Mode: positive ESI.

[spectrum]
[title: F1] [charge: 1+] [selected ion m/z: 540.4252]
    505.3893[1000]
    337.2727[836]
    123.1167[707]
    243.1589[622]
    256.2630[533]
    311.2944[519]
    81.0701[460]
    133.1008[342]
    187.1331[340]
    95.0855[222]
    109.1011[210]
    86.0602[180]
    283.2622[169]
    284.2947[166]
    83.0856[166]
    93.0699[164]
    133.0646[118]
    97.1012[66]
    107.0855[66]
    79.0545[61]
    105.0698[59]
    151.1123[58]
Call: Best ion formula, uncertain: C31H58NO6+. Confidence 0.87. It comes off at 7.0 min.
Annotated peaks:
- 79.0545: C6H7+
- 81.0701: C6H9+
- 83.0856: C6H11+
- 86.0602: C4H8NO+
- 93.0699: C7H9+
- 95.0855: C7H11+
- 97.1012: C7H13+
- 105.0698: C8H9+
- 107.0855: C8H11+
- 109.1011: C8H13+
- 123.1167: C9H15+
- 133.0646: C9H9O+
- 133.1008: C10H13+
- 151.1123: C10H15O+
- 187.1331: C10H19O3+
- 243.1589: C13H23O4+
- 256.2630: C16H34NO+
- 283.2622: C18H35O2+
- 284.2947: C18H38NO+
- 311.2944: C20H39O2+
- 337.2727: C21H37O3+
- 505.3893: C31H53O5+ (H2O + NH3 lost)

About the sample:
Organism or sample type: Homo sapiens
Mass spectrometer: Q Exactive
Preparation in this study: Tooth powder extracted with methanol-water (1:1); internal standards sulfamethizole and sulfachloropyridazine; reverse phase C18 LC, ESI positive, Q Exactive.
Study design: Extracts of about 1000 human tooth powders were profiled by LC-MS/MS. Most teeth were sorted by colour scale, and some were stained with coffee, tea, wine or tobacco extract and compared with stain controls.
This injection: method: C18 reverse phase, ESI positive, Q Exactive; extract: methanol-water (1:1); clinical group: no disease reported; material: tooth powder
Data set: phase2 1000 teeth
Accession: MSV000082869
